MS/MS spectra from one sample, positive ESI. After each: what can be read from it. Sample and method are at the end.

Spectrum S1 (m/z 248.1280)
pic 84.9598 / 115
pic 100.0756 / 100 "C5H10NO+ loss of C9H8O2"
pic 103.0541 / 125 "C8H7+ loss of C6H11NO3"
pic 107.0489 / 48 "C7H7O+ loss of C7H11NO2"
pic 110.0602 / 122 "C6H8NO+ loss of C8H10O2"
pic 120.0807 / 171 "C8H10N+ loss of C6H8O3"
pic 124.0867 / 37
pic 125.9864 / 38
pic 131.0492 / 112 "C9H7O+ loss of C5H11NO2"
pic 143.0849 / 31
pic 143.9968 / 52
pic 144.0809 / 179 "C10H10N+ loss of C4H8O3"
pic 149.0590 / 39
pic 160.1121 / 959 "C11H14N+ loss of C3H4O3"
pic 184.1124 / 137 "C13H14N+ loss of CH2O2 + H2O"
pic 202.1226 / 999 "C13H16NO+ loss of CH2O2"
pic 206.1173 / 504 "C12H16NO2+ loss of C2H2O"
pic 248.1278 / 996 "precursor"
Result: C14H18NO3+; most likely C14H17NO3 as [M+H]+. No structure assigned. Class: Carboxylic acids and derivatives. (p = 0.99). RT 241 s.
Possible structures for C14H17NO3 [M+H]+ (probability): 2-(4-oxopent-2-en-2-ylamino)-3-phenylpropanoic acid, CC(=O)C=C(C)NC(Cc1ccccc1)C(=O)O (0.44); none of these (0.56)

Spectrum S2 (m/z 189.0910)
pic 56.9652 / 211
pic 88.9527 / 201
pic 95.0490 / 206 "C6H7O+ loss of C6H6O"
pic 105.0337 / 190 "C7H5O+ loss of C5H8O"
pic 105.0700 / 166 "C8H9+ loss of C4H4O2"
pic 107.0492 / 999 "C7H7O+ loss of C5H6O"
pic 109.0227 / 163
pic 123.0204 / 655
pic 124.0758 / 201
pic 132.0252 / 334
pic 137.0178 / 205
pic 143.0855 / 185 "C11H11+ loss of CH2O2"
pic 145.0648 / 204 "C10H9O+ loss of C2H4O"
pic 146.0231 / 687
pic 147.0802 / 302 "C10H11O+ loss of C2H2O"
pic 161.0961 / 556 "C11H13O+ loss of CO"
pic 171.0806 / 409 "C12H11O+ loss of H2O"
pic 189.0910 / 861 "precursor"
Result: The ion is C12H13O2+. (p = 1.00). RT 243 s.

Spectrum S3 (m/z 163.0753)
pic 80.9452 / 21
pic 82.0139 / 59
pic 91.0541 / 19
pic 100.0243 / 204
pic 107.0854 / 15
pic 115.0543 / 38
pic 116.9662 / 33
pic 117.0699 / 650 "C9H9+ loss of CH2O2"
pic 118.0349 / 51
pic 118.0732 / 35
pic 121.9579 / 72
pic 123.0401 / 42
pic 139.9821 / 79
pic 140.0300 / 28
pic 141.0509 / 17
pic 145.0648 / 999 "C10H9O+ loss of H2O"
pic 146.0681 / 63
pic 163.0754 / 180 "precursor"
Result: The ion is C10H11O2+. Possibly formed in the source. (p = 1.00). RT 243 s.

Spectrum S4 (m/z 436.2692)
pic 69.0340 / 56 "C4H5O+"
pic 83.0494 / 7
pic 85.0288 / 12 "C4H5O2+"
pic 89.0596 / 13
pic 162.1512 / 8
pic 268.2405 / 8
pic 272.2004 / 9
pic 290.2111 / 222 "C18H28NO2+ loss of C6H10O4"
pic 291.2141 / 15
pic 300.2593 / 7
pic 308.2219 / 45 "C18H30NO3+ loss of C6H8O3"
pic 330.3288 / 8
pic 418.2584 / 51 "C24H36NO5+ loss of H2O"
pic 436.2693 / 999 "precursor"
Result: The ion is C24H38NO6+. (p = 0.91). RT 243 s.

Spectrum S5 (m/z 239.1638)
pic 67.0546 / 266 "C5H7+ loss of C9H16O3"
pic 69.0703 / 223 "C5H9+ loss of C9H14O3"
pic 81.0700 / 402 "C6H9+ loss of C8H14O3"
pic 83.0856 / 230 "C6H11+ loss of C8H12O3"
pic 89.0597 / 351
pic 93.0698 / 375 "C7H9+ loss of C7H14O3"
pic 95.0855 / 740 "C7H11+ loss of C7H12O3"
pic 97.0647 / 267 "C6H9O+ loss of C8H14O2"
pic 107.0857 / 327 "C8H11+ loss of C6H12O3"
pic 109.1011 / 353 "C8H13+ loss of C6H10O3"
pic 119.0855 / 521 "C9H11+ loss of C5H12O3"
pic 121.1011 / 257 "C9H13+ loss of C5H10O3"
pic 133.1013 / 409 "C10H13+ loss of C4H10O3"
pic 133.9681 / 229
pic 137.0957 / 275 "C9H13O+ loss of C5H10O2"
pic 175.1483 / 505 "C13H19+ loss of CH2O2 + H2O"
pic 221.1535 / 347
pic 239.1620 / 999 "precursor"
Result: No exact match. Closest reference: FA 13:1;O2 ([M+H-H2O]+ 227.1642), shifted by +12.0000 (+C). That gives C14H23O3+. The link is tentative. RT 245 s.

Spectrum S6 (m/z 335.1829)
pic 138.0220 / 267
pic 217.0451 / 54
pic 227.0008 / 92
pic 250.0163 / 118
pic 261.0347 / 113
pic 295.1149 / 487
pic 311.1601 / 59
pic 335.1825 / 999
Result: Not annotated. RT 247 s.

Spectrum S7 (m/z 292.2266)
pic 57.0703 / 7
pic 58.0288 / 7
pic 81.0701 / 9
pic 84.9597 / 8
pic 85.0652 / 8
pic 95.0857 / 9
pic 105.0697 / 7
pic 121.1011 / 9
pic 123.1168 / 7
pic 202.0200 / 7
pic 246.2218 / 36 "C17H28N+ loss of CH2O2"
pic 250.1487 / 7
pic 251.1614 / 10
pic 260.1164 / 11
pic 269.0579 / 11
pic 274.2163 / 396 "C18H28NO+ loss of H2O"
pic 275.2195 / 33
pic 292.2267 / 999 "precursor"
Result: C18H30NO2+; most likely C18H29NO2 as [M+H]+. No structure assigned. (p = 0.93). RT 248 s.

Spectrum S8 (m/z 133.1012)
pic 56.9653 / 62
pic 77.0130 / 43
pic 79.0544 / 67 "C6H7+ loss of C4H6"
pic 86.0966 / 57
pic 88.0216 / 25
pic 89.0020 / 211
pic 90.0006 / 38
pic 91.0543 / 67 "C7H7+ loss of C3H6"
pic 93.0699 / 72 "C7H9+ loss of C3H4"
pic 96.0097 / 22
pic 98.0073 / 92
pic 103.0543 / 22
pic 105.0699 / 999 "C8H9+ loss of C2H4"
pic 106.0730 / 53
pic 112.0179 / 51
pic 117.9595 / 38
pic 123.0803 / 27
pic 133.1011 / 437 "precursor"
Result: The ion is C10H13+. (p = 1.00). RT 251 s.

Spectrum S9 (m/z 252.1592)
pic 78.0002 / 52
pic 79.0545 / 51 "C6H7+ loss of C8H15NO3"
pic 81.0706 / 57 "C6H9+ loss of C8H13NO3"
pic 93.0704 / 55 "C7H9+ loss of C7H13NO3"
pic 105.0696 / 50 "C8H9+ loss of C6H13NO3"
pic 106.0657 / 52
pic 107.0854 / 60 "C8H11+ loss of C6H11NO3"
pic 119.0865 / 60 "C9H11+ loss of C5H11NO3"
pic 134.0969 / 69
pic 135.0804 / 79 "C9H11O+ loss of C5H11NO2"
pic 136.9918 / 48
pic 154.0860 / 85 "C8H12NO2+ loss of C6H10O"
pic 182.0810 / 734 "C9H12NO3+ loss of C5H10"
pic 189.1638 / 55
pic 220.1336 / 57 "C13H18NO2+ loss of CH4O"
pic 229.0650 / 63
pic 234.1488 / 669 "C14H20NO2+ loss of H2O"
pic 252.1590 / 999 "precursor"
Result: Ion formula probably C14H22NO3+. Another ion of the same compound would help confirm this. (p = 0.84). RT 252 s.

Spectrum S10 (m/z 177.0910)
pic 58.0656 / 116
pic 81.0701 / 86 "C6H9+ loss of C5H4O2"
pic 88.0216 / 332
pic 91.0541 / 381 "C7H7+ loss of C4H6O2"
pic 93.0699 / 122 "C7H9+ loss of C4H4O2"
pic 95.0857 / 199 "C7H11+ loss of C4H2O2"
pic 99.0442 / 85 "C5H7O2+ loss of C6H6"
pic 117.0699 / 866 "C9H9+ loss of C2H4O2"
pic 119.0495 / 514 "C8H7O+ loss of C3H6O"
pic 121.1012 / 366 "C9H13+ loss of C2O2"
pic 128.9506 / 237
pic 131.0855 / 999 "C10H11+ loss of CH2O2"
pic 135.0803 / 366 "C9H11O+ loss of C2H2O"
pic 135.1170 / 128
pic 158.0961 / 100
pic 159.0806 / 488 "C11H11O+ loss of H2O"
pic 161.0834 / 210
pic 177.0908 / 239 "precursor"
Result: The ion is C11H13O2+. (p = 1.00). RT 252 s.

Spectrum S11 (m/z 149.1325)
pic 67.0547 / 98 "C5H7+ loss of C6H10"
pic 69.0703 / 88 "C5H9+ loss of C6H8"
pic 79.0545 / 167 "C6H7+ loss of C5H10"
pic 81.0700 / 335 "C6H9+ loss of C5H8"
pic 86.0259 / 25
pic 87.0441 / 27
pic 91.0542 / 45 "C7H7+ loss of C4H10"
pic 93.0699 / 567 "C7H9+ loss of C4H8"
pic 95.0857 / 27 "C7H11+ loss of C4H6"
pic 105.0700 / 57 "C8H9+ loss of C3H8"
pic 105.9630 / 25
pic 107.0855 / 568 "C8H11+ loss of C3H6"
pic 107.9505 / 23
pic 110.0838 / 24
pic 121.1011 / 302 "C9H13+ loss of C2H4"
pic 122.0194 / 103
pic 130.9664 / 25
pic 149.1326 / 999 "precursor"
Result: The ion is C11H17+. (p = 1.00). RT 254 s.

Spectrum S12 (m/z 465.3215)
pic 58.0130 / 23
pic 85.0650 / 40 "C5H9O+"
pic 89.0598 / 35
pic 117.0129 / 29
pic 120.9007 / 24
pic 145.1010 / 38
pic 147.1169 / 31
pic 159.1175 / 27
pic 251.1791 / 59 "C19H23+"
pic 269.1891 / 206
pic 279.1397 / 27
pic 287.2001 / 999 "C19H27O2+ loss of C8H18O4"
pic 288.2032 / 35
pic 295.1189 / 36
pic 305.2100 / 319 "C19H29O3+ loss of C8H16O3"
pic 306.2112 / 33
pic 447.3100 / 135 "C27H43O5+ loss of H2O"
pic 465.3239 / 53 "precursor"
Result: C27H45O6+; most likely C27H44O6 as [M+H]+. No structure assigned. Class: Steroids and steroid derivatives. (p = 0.96). RT 258 s.
Possible structures for C27H44O6 [M+H]+ (probability): atroviolacegenin, CC1C2C(CC3C4CC(O)C5CC(O)C(O)CC5(C)C4CCC32C)OC12CCC(CO)CO2 (0.17); none of these (0.83)

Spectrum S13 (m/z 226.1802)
pic 55.0547 / 99 "C4H7+ loss of C9H17NO2"
pic 67.0546 / 114 "C5H7+ loss of C8H17NO2"
pic 69.0702 / 122 "C5H9+ loss of C8H15NO2"
pic 81.0700 / 315 "C6H9+ loss of C7H15NO2"
pic 83.0856 / 335 "C6H11+ loss of C7H13NO2"
pic 93.0698 / 138 "C7H9+ loss of C6H15NO2"
pic 95.0855 / 269 "C7H11+ loss of C6H13NO2"
pic 97.1012 / 210 "C7H13+ loss of C6H11NO2"
pic 107.0855 / 224 "C8H11+ loss of C5H13NO2"
pic 111.0802 / 101 "C7H11O+ loss of C6H13NO"
pic 121.1011 / 186 "C9H13+ loss of C4H11NO2"
pic 124.1120 / 97 "C8H14N+ loss of C5H10O2"
pic 163.1480 / 372 "C12H19+ loss of CH5NO2"
pic 173.1325 / 116
pic 180.1746 / 846 "C12H22N+ loss of CH2O2"
pic 181.1586 / 132 "C12H21O+ loss of CH3NO"
pic 198.1850 / 101
pic 226.1801 / 999 "precursor"
Result: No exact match. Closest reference: FA 13:1;O2 ([M+H-H2O]+ 227.1642), shifted by -0.9840 (+HN -O). Ion formula C13H24NO2+. Probably O replaced by NH (such as acid to amide); the site is not known. The scaffold is a hypothesis. RT 259 s.

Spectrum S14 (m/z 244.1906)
pic 58.0655 / 239 "C3H8N+ loss of C10H18O3"
pic 67.0546 / 38
pic 81.0699 / 142 "C6H9+ loss of C7H17NO3"
pic 83.0856 / 109 "C6H11+ loss of C7H15NO3"
pic 95.0855 / 84 "C7H11+ loss of C6H15NO3"
pic 97.1010 / 89 "C7H13+ loss of C6H13NO3"
pic 102.0548 / 42 "C4H8NO2+ loss of C9H18O"
pic 107.0852 / 89 "C8H11+ loss of C5H15NO3"
pic 109.1014 / 37
pic 121.1011 / 74 "C9H13+ loss of C4H13NO3"
pic 123.1162 / 40
pic 140.1433 / 93 "C9H18N+ loss of C4H8O3"
pic 163.1475 / 161 "C12H19+ loss of CH7NO3"
pic 180.1745 / 306 "C12H22N+ loss of CH2O2 + H2O"
pic 181.1585 / 38
pic 198.1847 / 37
pic 226.1804 / 999 "C13H24NO2+ loss of H2O"
pic 227.1829 / 116
Result: C13H26NO3+; most likely C13H25NO3 as [M+H]+. No structure assigned. Class: Fatty Acyls. (p = 0.95). RT 259 s.
Possible structures for C13H25NO3 [M+H]+ (probability): 13-amino-13-oxotridecanoic acid, NC(=O)CCCCCCCCCCCC(=O)O (in silico) (0.21); none of these (0.79)

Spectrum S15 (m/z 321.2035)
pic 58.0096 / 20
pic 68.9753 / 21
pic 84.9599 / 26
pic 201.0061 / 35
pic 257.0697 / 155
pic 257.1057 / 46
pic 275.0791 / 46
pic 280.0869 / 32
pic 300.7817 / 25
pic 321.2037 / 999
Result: No confident match or formula. RT 260 s.

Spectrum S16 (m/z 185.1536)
pic 67.0546 / 587 "C5H7+ loss of C6H14O2"
pic 69.0702 / 147 "C5H9+ loss of C6H12O2"
pic 71.0494 / 287 "C4H7O+ loss of C7H14O"
pic 81.0700 / 278 "C6H9+ loss of C5H12O2"
pic 83.0857 / 132 "C6H11+ loss of C5H10O2"
pic 84.9598 / 559
pic 85.0649 / 250 "C5H9O+ loss of C6H12O"
pic 93.0699 / 336 "C7H9+ loss of C4H12O2"
pic 95.0855 / 73 "C7H11+ loss of C4H10O2"
pic 97.1012 / 99 "C7H13+ loss of C4H8O2"
pic 107.0855 / 341 "C8H11+ loss of C3H10O2"
pic 109.1012 / 999 "C8H13+ loss of C3H8O2"
pic 121.1011 / 178 "C9H13+ loss of C2H8O2"
pic 123.1168 / 101 "C9H15+ loss of C2H6O2"
pic 125.9862 / 75
pic 143.9967 / 75
pic 149.1325 / 365 "C11H17+ loss of 2 H2O"
pic 185.1536 / 479 "precursor"
Result: The ion is C11H21O2+. (p = 1.00). RT 260 s.
Possible structures (probability): undecane-2,10-dione, CC(=O)CCCCCCCC(C)=O as [M+H]+ (0.11); 4,6-dihydroxy-9-methyldecan-2-one, CC(=O)CC(O)CC(O)CCC(C)C as [M+H-H2O]+ (0.04); none of these (0.85)

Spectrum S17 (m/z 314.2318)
pic 60.0812 / 114 "C3H10N+"
pic 69.0704 / 10
pic 84.9598 / 35
pic 85.0286 / 999 "C4H5O2+"
pic 86.0319 / 15
pic 107.0855 / 15
pic 109.1015 / 11
pic 135.1167 / 51 "C10H15+ loss of C7H17NO4"
pic 144.1023 / 33
pic 153.1278 / 33 "C10H17O+ loss of C7H15NO3"
pic 213.0802 / 14
pic 255.1582 / 89 "C14H23O4+ loss of C3H9N"
pic 273.1021 / 16
pic 314.2324 / 309 "precursor"
Result: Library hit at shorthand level: CAR 10:1 | C17H32NO4 | [M]+. Class: acylcarnitine. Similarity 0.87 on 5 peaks. RT 262 s.

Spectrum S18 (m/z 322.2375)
pic 107.0729 / 11
pic 149.1203 / 35
pic 162.1279 / 12
pic 272.2004 / 117 "C18H26NO+ loss of CH6O2"
pic 304.2266 / 999 "C19H30NO2+ loss of H2O"
pic 305.2303 / 96
pic 322.2380 / 283 "precursor"
Result: C19H32NO3+; most likely C19H31NO3 as [M+H]+. No structure assigned. (p = 0.99). RT 262 s.

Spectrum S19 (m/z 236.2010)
pic 67.0545 / 31 "C5H7+ loss of C10H19NO"
pic 81.0702 / 131 "C6H9+ loss of C9H17NO"
pic 93.0697 / 39 "C7H9+ loss of C8H17NO"
pic 95.0857 / 119 "C7H11+ loss of C8H15NO"
pic 97.0647 / 32 "C6H9O+ loss of C9H17N"
pic 107.0855 / 43 "C8H11+ loss of C7H15NO"
pic 112.9784 / 75
pic 119.0859 / 41 "C9H11+ loss of C6H15NO"
pic 121.1013 / 38 "C9H13+ loss of C6H13NO"
pic 133.1013 / 41 "C10H13+ loss of C5H13NO"
pic 159.1167 / 71 "C12H15+ loss of C3H11NO"
pic 177.1274 / 33 "C12H17O+ loss of C3H9N"
pic 181.0849 / 35
pic 191.1432 / 72 "C13H19O+ loss of C2H7N"
pic 201.1631 / 30 "C15H21+ loss of H2O + NH3"
pic 213.0122 / 86
pic 218.1904 / 216 "C15H24N+ loss of H2O"
pic 236.2009 / 999 "precursor"
Result: The ion is C15H26NO+. (p = 0.99). RT 263 s.

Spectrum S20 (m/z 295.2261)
pic 55.0547 / 287 "C4H7+"
pic 67.0546 / 564 "C5H7+"
pic 69.0703 / 190 "C5H9+"
pic 71.0858 / 344 "C5H11+"
pic 81.0702 / 636 "C6H9+"
pic 93.0698 / 366 "C7H9+"
pic 95.0855 / 604 "C7H11+"
pic 97.0647 / 203 "C6H9O+ loss of C12H22O2"
pic 99.0805 / 321 "C6H11O+ loss of C12H20O2"
pic 107.0856 / 508 "C8H11+ loss of C10H20O3"
pic 109.1012 / 490 "C8H13+ loss of C10H18O3"
pic 113.0962 / 190 "C7H13O+ loss of C11H18O2"
pic 119.0851 / 323 "C9H11+ loss of C9H20O3"
pic 121.1013 / 190 "C9H13+ loss of C9H18O3"
pic 133.1011 / 203 "C10H13+ loss of C8H18O3"
pic 147.1167 / 323 "C11H15+ loss of C7H16O3"
pic 151.1117 / 200 "C10H15O+ loss of C8H16O2"
pic 277.2156 / 999 "C18H29O2+ loss of H2O"
Result: The ion is C18H31O3+. (p = 1.00). RT 263 s.

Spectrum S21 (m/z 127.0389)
pic 53.0391 / 156 "C4H5+ loss of C2H2O3"
pic 54.0425 / 13
pic 55.0184 / 28
pic 57.0340 / 17
pic 71.0494 / 60 "C4H7O+ loss of C2O2"
pic 81.0337 / 531 "C5H5O+ loss of CH2O2"
pic 82.0370 / 20
pic 83.0130 / 11
pic 84.9598 / 58
pic 99.0441 / 999 "C5H7O2+ loss of CO"
pic 100.0474 / 35
Result: The ion is C6H7O3+. (p = 1.00). RT 264 s.

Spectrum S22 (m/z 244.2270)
pic 57.0704 / 55 "C4H9+ loss of C10H21NO2"
pic 58.0656 / 112 "C3H8N+ loss of C11H22O2"
pic 62.9822 / 53
pic 81.0696 / 14
pic 86.0172 / 13
pic 86.0601 / 73 "C4H8NO+ loss of C10H22O"
pic 100.0757 / 163 "C5H10NO+ loss of C9H20O"
pic 105.1416 / 15
pic 118.0866 / 14
pic 140.1440 / 60 "C9H18N+ loss of C5H12O2"
pic 175.0400 / 64
pic 179.9803 / 17
pic 182.0468 / 14
pic 189.0137 / 17
pic 203.1068 / 22
pic 226.2167 / 999 "C14H28NO+ loss of H2O"
pic 227.2203 / 59
pic 244.2280 / 475 "precursor"
Result: C14H30NO2+; most likely C14H29NO2 as [M+H]+. No structure assigned. (p = 0.93). RT 264 s.

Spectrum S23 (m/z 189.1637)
pic 67.0546 / 61 "C5H7+ loss of C9H14"
pic 81.0700 / 163 "C6H9+ loss of C8H12"
pic 88.9528 / 54
pic 91.0542 / 151 "C7H7+ loss of C7H14"
pic 93.0700 / 52 "C7H9+ loss of C7H12"
pic 95.0855 / 176 "C7H11+ loss of C7H10"
pic 105.0698 / 227 "C8H9+ loss of C6H12"
pic 107.0857 / 169 "C8H11+ loss of C6H10"
pic 109.1012 / 123 "C8H13+ loss of C6H8"
pic 119.0857 / 293 "C9H11+ loss of C5H10"
pic 121.1016 / 72 "C9H13+ loss of C5H8"
pic 133.1014 / 371 "C10H13+ loss of C4H8"
pic 147.1169 / 243 "C11H15+ loss of C3H6"
pic 148.0864 / 115
pic 149.0233 / 151
pic 161.1324 / 124 "C12H17+ loss of C2H4"
pic 172.0864 / 48
pic 189.1639 / 999 "precursor"
Result: The ion is C14H21+. (p = 1.00). RT 265 s.

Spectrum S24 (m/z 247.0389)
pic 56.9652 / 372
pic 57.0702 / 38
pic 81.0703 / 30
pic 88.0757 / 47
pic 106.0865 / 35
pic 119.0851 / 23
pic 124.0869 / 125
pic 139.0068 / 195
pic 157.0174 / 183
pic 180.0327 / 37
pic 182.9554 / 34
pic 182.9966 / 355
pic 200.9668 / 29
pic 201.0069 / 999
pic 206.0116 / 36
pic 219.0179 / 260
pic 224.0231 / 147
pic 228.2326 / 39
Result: Unassigned. RT 266 s.

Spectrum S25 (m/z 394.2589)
pic 173.1552 / 10
pic 248.1273 / 12
pic 262.1439 / 35
pic 312.1943 / 36
pic 344.2221 / 214 "C21H30NO3+ loss of CH6O2"
pic 362.2316 / 53 "C21H32NO4+ loss of CH4O"
pic 364.9500 / 11
pic 376.2483 / 999 "C22H34NO4+ loss of H2O"
pic 377.2507 / 125
pic 394.2593 / 361 "precursor"
Result: C22H36NO5+; most likely C22H35NO5 as [M+H]+. No structure assigned. Class: Prenol lipids. (p = 0.99). RT 267 s.

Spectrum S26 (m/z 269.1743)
pic 67.0547 / 158 "C5H7+"
pic 81.0699 / 217 "C6H9+ loss of C9H16O4"
pic 83.0492 / 93 "C5H7O+ loss of C10H18O3"
pic 93.0697 / 151 "C7H9+ loss of C8H16O4"
pic 95.0855 / 214 "C7H11+ loss of C8H14O4"
pic 97.0647 / 142 "C6H9O+ loss of C9H16O3"
pic 107.0854 / 174 "C8H11+ loss of C7H14O4"
pic 113.0594 / 95 "C6H9O2+ loss of C9H16O2"
pic 121.1011 / 224 "C9H13+ loss of C6H12O4"
pic 125.0597 / 211 "C7H9O2+ loss of C8H16O2"
pic 137.0960 / 85 "C9H13O+ loss of C6H12O3"
pic 163.1481 / 164 "C12H19+ loss of C3H6O4"
pic 181.1587 / 999 "C12H21O+ loss of C3H4O3"
pic 187.1482 / 87 "C14H19+ loss of CH6O4"
pic 209.1171 / 432 "C12H17O3+ loss of C3H8O"
pic 223.1699 / 166 "C14H23O2+ loss of CH2O2"
pic 251.1645 / 449 "C15H23O3+ loss of H2O"
pic 269.1750 / 431 "precursor"
Result: The ion is C15H25O4+. (p = 0.99). RT 269 s.

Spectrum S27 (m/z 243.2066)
pic 55.0548 / 176 "C4H7+ loss of C9H20N2O2"
pic 56.0500 / 174 "C3H6N+ loss of C10H21NO2"
pic 67.0546 / 214 "C5H7+ loss of C8H20N2O2"
pic 69.0702 / 192 "C5H9+ loss of C8H18N2O2"
pic 79.0546 / 254 "C6H7+ loss of C7H20N2O2"
pic 81.0701 / 563 "C6H9+ loss of C7H18N2O2"
pic 93.0699 / 409 "C7H9+ loss of C6H18N2O2"
pic 95.0856 / 440 "C7H11+ loss of C6H16N2O2"
pic 96.0807 / 301 "C6H10N+ loss of C7H17NO2"
pic 107.0854 / 409 "C8H11+ loss of C5H16N2O2"
pic 110.0964 / 346 "C7H12N+ loss of C6H15NO2"
pic 121.1012 / 210 "C9H13+ loss of C4H14N2O2"
pic 124.1122 / 421 "C8H14N+ loss of C5H13NO2"
pic 131.0854 / 160 "C10H11+ loss of C3H16N2O2"
pic 138.1278 / 278 "C9H16N+ loss of C4H11NO2"
pic 163.1482 / 161 "C12H19+ loss of CH8N2O2"
pic 180.1747 / 999 "C12H22N+ loss of CH5NO2"
pic 208.1695 / 470 "C13H22NO+ loss of H2O + NH3"
Result: C13H27N2O2+; most likely C13H23NO2 as [M+NH4]+. No structure assigned. (p = 0.73). RT 271 s.
Possible structures for C13H23NO2 [M+NH4]+ (probability): 12-cyanododecanoic acid, N#CCCCCCCCCCCCC(=O)O (0.32); none of these (0.68)

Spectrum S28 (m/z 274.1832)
pic 67.0546 / 120 "C5H7+"
pic 69.0702 / 57 "C5H9+"
pic 81.0700 / 457 "C6H9+ loss of C8H19NO2S"
pic 83.0856 / 59 "C6H11+ loss of C8H17NO2S"
pic 93.0698 / 52 "C7H9+ loss of C7H19NO2S"
pic 95.0855 / 405 "C7H11+ loss of C7H17NO2S"
pic 97.1011 / 53 "C7H13+ loss of C7H15NO2S"
pic 105.0698 / 102 "C8H9+ loss of C6H19NO2S"
pic 119.0855 / 188 "C9H11+ loss of C5H17NO2S"
pic 121.1012 / 74 "C9H13+ loss of C5H15NO2S"
pic 123.0806 / 43 "C8H11O+ loss of C6H17NOS"
pic 133.1011 / 120 "C10H13+ loss of C4H15NO2S"
pic 135.1167 / 186 "C10H15+ loss of C4H13NO2S"
pic 137.1324 / 999 "C10H17+ loss of C4H11NO2S"
pic 138.1357 / 54
pic 161.1325 / 538 "C12H17+ loss of C2H11NO2S"
pic 179.1430 / 375 "C12H19O+ loss of C2H9NOS"
pic 257.1569 / 133 "C14H25O2S+ loss of NH3"
Result: The ion is C14H28NO2S+. (p = 0.96). RT 272 s.

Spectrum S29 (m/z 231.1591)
pic 55.0548 / 77 "C4H7+ loss of C8H16O4"
pic 67.0545 / 84 "C5H7+ loss of C7H16O4"
pic 69.0702 / 400 "C5H9+ loss of C7H14O4"
pic 71.0495 / 92
pic 81.0701 / 297 "C6H9+ loss of C6H14O4"
pic 83.0858 / 524 "C6H11+ loss of C6H12O4"
pic 93.0700 / 124 "C7H9+ loss of C5H14O4"
pic 95.0854 / 131 "C7H11+ loss of C5H12O4"
pic 105.9632 / 322
pic 107.0858 / 77 "C8H11+ loss of C4H12O4"
pic 111.0805 / 116 "C7H11O+ loss of C5H12O3"
pic 114.8820 / 63
pic 121.1014 / 83 "C9H13+ loss of C3H10O4"
pic 149.1324 / 999 "C11H17+ loss of CH6O4"
pic 159.1179 / 79
pic 167.1430 / 559 "C11H19O+ loss of CH2O2 + H2O"
pic 177.1279 / 85 "C12H17O+ loss of 3 H2O"
pic 231.1595 / 328 "precursor"
Result: Formula C12H22O4, ion [M+H]+. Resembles Dodecanedioic acid (O=C(O)CCCCCCCCCCC(=O)O) but not peak for peak; possibly an isomer. Lipid shorthand: FA 12:1;O2. The spectrum does not place double bonds or branches. Compound class: Fatty Acyls. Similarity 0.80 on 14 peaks. RT 273 s.

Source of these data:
Organism or sample type: Mus musculus
Acquired on: Q Exactive
Sample: treatment: control (no sleep deprivation); extract: methanol-water (4:1); strain: C57BL/6N; health: healthy; method: C18 reverse phase, positive mode, Q Exactive; material: serum
Study: ONR Primary - plasma
Accession: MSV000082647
